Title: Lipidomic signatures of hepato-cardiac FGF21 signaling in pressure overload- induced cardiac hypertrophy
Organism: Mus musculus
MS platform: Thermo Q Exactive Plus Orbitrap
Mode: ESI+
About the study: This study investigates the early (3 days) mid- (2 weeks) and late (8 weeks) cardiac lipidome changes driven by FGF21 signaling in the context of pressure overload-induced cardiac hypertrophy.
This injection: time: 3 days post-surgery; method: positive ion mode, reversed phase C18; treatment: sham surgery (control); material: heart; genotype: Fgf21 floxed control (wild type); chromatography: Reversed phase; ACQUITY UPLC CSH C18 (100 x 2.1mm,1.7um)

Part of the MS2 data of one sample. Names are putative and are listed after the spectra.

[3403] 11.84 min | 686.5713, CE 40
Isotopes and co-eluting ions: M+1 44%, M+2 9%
# ++++ >60%
67.0549 [C5H7+], 69.0704 [C5H9+], 81.0703 [C6H9+], 91.0547 [C7H7+], 339.2893 [C21H39O3+], 341.3047 [C21H41O3+], 387.2888 [C25H39O3+]
# +++ 25-60%
55.0551 [C4H7+], 57.0342 [C3H5O+], 57.0706 [C4H9+], 71.0863 [C5H11+], 79.0548 [C6H7+], 93.0703 [C7H9+], 95.0859 [C7H11+], 119.0857 [C9H11+], 131.0856 [C10H11+], 145.1011 [C11H13+], 475.3096
# ++ 5-25%
59.9556, 83.0861 [C6H11+], 105.0703 [C8H9+], 107.0858 [C8H11+], 121.1012 [C9H13+], 126.1670, 201.1639 [C15H21+], 355.2596
[3404] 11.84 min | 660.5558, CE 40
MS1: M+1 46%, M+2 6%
# ++++ >60%
339.2897 [C21H39O3+]
# +++ 25-60%
57.0707 [C4H9+], 67.0549 [C5H7+], 69.0705 [C5H9+], 81.0705 [C6H9+], 89.0602, 91.0546 [C7H7+], 93.0706 [C7H9+], 133.0859, 203.1796 [C15H23+]
# ++ 5-25%
53.0392 [C4H5+], 55.0549 [C4H7+], 71.0862 [C5H11+], 88.1123, 95.0858 [C7H11+], 105.0700 [C8H9+], 106.1261, 107.0248, 119.0855 [C9H11+], 163.1292, 361.2732 [C23H37O3+], 400.9423
[3406] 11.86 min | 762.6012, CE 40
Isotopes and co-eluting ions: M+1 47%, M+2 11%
# ++++ >60%
184.0730 [C5H15NO4P+]
# +++ 25-60%
86.0969 [C5H12N+]
# ++ 5-25%
60.0816 [C3H10N+], 124.9998 [C2H6O4P+]
[3407] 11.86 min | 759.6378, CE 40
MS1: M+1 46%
# ++++ >60%
184.0730 [C5H15NO4P+]
# +++ 25-60%
86.0969 [C5H12N+]
# ++ 5-25%
60.0816 [C3H10N+], 124.9998 [C2H6O4P+]
[3411] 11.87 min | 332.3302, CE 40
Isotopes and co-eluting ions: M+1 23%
# ++++ >60%
119.0856 [C9H11+], 332.3301 [precursor]
# +++ 25-60%
91.0546 [C7H7+]
# ++ 5-25%
58.0660 [C3H8N+], 212.2369 [C14H30N+ loss of C9H12], 240.2679 [C16H34N+ loss of C7H8]
# + <5%
117.0700 [C9H9+]
[3412] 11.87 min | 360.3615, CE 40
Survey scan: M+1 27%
# ++++ >60%
119.0856 [C9H11+], 360.3615 [precursor]
# +++ 25-60%
91.0547 [C7H7+]
# ++ 5-25%
58.0660 [C3H8N+], 240.2681 [C16H34N+ loss of C9H12], 268.2990
# + <5%
117.0701 [C9H9+]
[3413] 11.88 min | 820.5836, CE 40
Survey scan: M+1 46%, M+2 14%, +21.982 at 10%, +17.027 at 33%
# ++++ >60%
184.0729 [C5H15NO4P+], 679.5645
# +++ 25-60%
86.0969 [C5H12N+]
# ++ 5-25%
57.0707 [C4H9+], 67.0549 [C5H7+], 69.0705 [C5H9+], 71.0860 [C5H11+], 79.0548 [C6H7+], 81.0702 [C6H9+], 91.0545 [C7H7+], 93.0703 [C7H9+], 95.0859 [C7H11+], 105.0702 [C8H9+], 117.0700 [C9H9+], 124.9998 [C2H6O4P+], 131.0859 [C10H11+], 369.3334
# + <5%
119.0856 [C9H11+], 145.1011 [C11H13+], 762.6005
[3416] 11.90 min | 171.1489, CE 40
# ++++ >60%
100.1124 [C6H14N+ loss of C3H5NO]
# ++ 5-25%
55.0551 [C4H7+ loss of C5H12N2O], 72.0451 [C3H6NO+ loss of C6H13N], 72.0814 [C4H10N+ loss of C5H9NO], 89.0714 [C3H9N2O+ loss of C6H10], 171.1489 [precursor]
# + <5%
128.1434 [C8H18N+ loss of HNCO]
[3418] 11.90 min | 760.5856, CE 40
# ++++ >60%
184.0730 [C5H15NO4P+]
# +++ 25-60%
86.0969 [C5H12N+]
# ++ 5-25%
60.0816 [C3H10N+], 124.9998 [C2H6O4P+], 185.0764
# + <5%
98.9845 [H4O4P+]
[3420] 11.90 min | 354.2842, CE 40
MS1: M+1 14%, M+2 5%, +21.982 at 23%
# ++++ >60%
103.0757 [C5H11O2+]
# +++ 25-60%
59.0499 [C3H7O+]
# ++ 5-25%
87.0446 [C4H7O2+], 88.1128, 110.0508, 119.0711 [C5H11O3+]
[3430] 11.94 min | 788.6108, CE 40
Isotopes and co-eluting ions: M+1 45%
# ++++ >60%
184.0730 [C5H15NO4P+]
# +++ 25-60%
86.0969 [C5H12N+]
# ++ 5-25%
60.0816 [C3H10N+], 124.9998 [C2H6O4P+]
[3431] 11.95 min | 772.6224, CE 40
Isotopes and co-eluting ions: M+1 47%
# ++++ >60%
184.0730 [C5H15NO4P+]
# +++ 25-60%
86.0969 [C5H12N+]
# ++ 5-25%
60.0816 [C3H10N+], 124.9998 [C2H6O4P+]
[3434] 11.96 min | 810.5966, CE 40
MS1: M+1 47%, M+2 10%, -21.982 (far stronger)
# ++++ >60%
86.0969 [C5H12N+], 146.9815 [C2H5NaO4P+], 184.0730
# +++ 25-60%
627.5309, 751.5229 [C41H77NaO8P+ loss of C3H9N], 810.5943 [precursor]
# ++ 5-25%
57.0707, 67.0549, 69.0706, 71.0736, 71.0862 [C5H11+], 79.0548, 81.0704 [C6H9+], 83.0860 [C6H11+], 93.0703, 95.0859 [C7H11+], 97.1015 [C7H13+], 109.1012 [C8H13+], 124.9998, 605.5501
# + <5%
60.0816, 85.1017
[3436] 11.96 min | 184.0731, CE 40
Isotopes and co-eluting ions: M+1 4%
# ++++ >60%
86.0970 [C5H12N+ loss of H3PO4], 184.0732 [precursor]
# +++ 25-60%
72.0814 [C4H10N+ loss of CH5O4P], 98.0967, 124.9999 [C2H6O4P+ loss of C3H9N]
# ++ 5-25%
60.0816 [C3H10N+ loss of C2H5O4P], 70.0661 [C4H8N+ loss of CH7O4P], 71.0733, 96.0811, 98.9846 [H4O4P+ loss of C5H11N], 113.1076, 126.1278, 139.1230, 150.9860
[3437] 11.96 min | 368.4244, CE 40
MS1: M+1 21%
# ++++ >60%
368.4241 [precursor]
# ++ 5-25%
57.0707 [C4H9+], 60.0814 [C3H10N+]
# + <5%
88.0448, 88.1127 [C5H14N+], 145.8883, 200.2370 [C13H30N+ loss of C12H24]
[3439] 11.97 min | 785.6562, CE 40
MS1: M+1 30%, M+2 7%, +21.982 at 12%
# ++++ >60%
184.0730 [C5H15NO4P+]
# +++ 25-60%
86.0969 [C5H12N+]
# ++ 5-25%
60.0816 [C3H10N+], 124.9998 [C2H6O4P+]
[3440] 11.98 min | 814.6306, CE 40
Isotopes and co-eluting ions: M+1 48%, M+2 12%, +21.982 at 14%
# ++++ >60%
184.0730 [C5H15NO4P+]
# +++ 25-60%
86.0969 [C5H12N+]
# ++ 5-25%
60.0816 [C3H10N+], 124.9998 [C2H6O4P+]
# + <5%
71.0737
[3446] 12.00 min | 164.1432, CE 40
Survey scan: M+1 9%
# ++++ >60%
164.1431 [precursor]
# ++ 5-25%
149.1196 [C10H15N+•]
# + <5%
58.9310, 79.0267, 105.0333, 106.0370, 119.0854 [C9H11+ loss of C2H7N], 121.0884, 135.1040 [C9H13N+•]

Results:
3403 (686.5713): Ion formula probably C43H76NO5+.
3404 (660.5558): Ion formula probably C41H74NO5+.
3406 (762.6012): Lipid: PC 34:0 (C42H84NO8P, [M+H]+). Only the total of carbons and double bonds is known.
3407 (759.6378): Fragments are those of a sphingomyelin. Mass fits SM 38:1;O2, C43H87N2O6P, as [M+H]+.
3411 (332.3302): Ion formula probably C23H42N+.
3412 (360.3615): Ion C25H46N+, likely [M]+ of C25H46N; structure open. Likely class: Benzene and substituted derivatives.
Possible structures for C25H46N [M]+ (probability): (4-ethylphenyl)methyl-dimethyl-tetradecylazanium, CCCCCCCCCCCCCC[N+](C)(C)Cc1ccc(CC)cc1 49%; Cetalkonium, CCCCCCCCCCCCCCCC[N+](C)(C)Cc1ccccc1 13%; something else 38%
3413 (820.5836): Composition C47H83NO8P+; not identified further. Likely class: Glycerophospholipids.
3416 (171.1489): Ion C9H19N2O+, likely [M+H]+ of C9H18N2O; structure open.
Possible structures for C9H18N2O [M+H]+ (probability): 3-amino-N-cyclohexylpropanamide, NCCC(=O)NC1CCCCC1 4%; 1-Cyclohexyl-3-ethylurea, CCNC(=O)NC1CCCCC1 4%; 2-amino-N-cyclohexylpropanamide, CC(N)C(=O)NC1CCCCC1 3%; something else 89%
3418 (760.5856): Composition C42H83NO8P+; not identified further. Likely class: Glycerophospholipids.
3420 (354.2842): Ion C17H40NO6+, likely [M+NH4]+ of C17H36O6; structure open. Likely class: Organooxygen compounds.
Possible structures for C17H36O6 [M+NH4]+ (probability): CCCCOCCOCCOCOCCOCCOCCCC 24%; something else 76%
3430 (788.6108): [M+H]+ of PC 36:1, C44H86NO8P.
3431 (772.6224): Lipid: PC O-36:2 (C44H86NO7P, [M+H]+). Sum composition; the individual chains are not resolved.
3434 (810.5966): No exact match. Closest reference: PC 34:1 ([M+Na]+ 782.5670), shifted by +28.0313 (+C2H4). Likely C44H86NO8P, observed as [M+Na]+. The formula is firmer than the structure.
3436 (184.0731): Composition C5H15NO4P+; not identified further. Likely class: Organonitrogen compounds. Possibly formed in the source.
3437 (368.4244): Composition C25H54N+; not identified further. Likely class: Organonitrogen compounds.
3439 (785.6562): [M+H]+ of SM 40:2;O2, C45H89N2O6P (rule-based lipid annotation). Only the total of carbons and double bonds is known.
3440 (814.6306): [M+H]+ of PC 38:2, C46H88NO8P (rule-based lipid annotation). Only the total of carbons and double bonds is known.
3446 (164.1432): Ion C11H18N+, likely [M+H]+ of C11H17N; structure open.
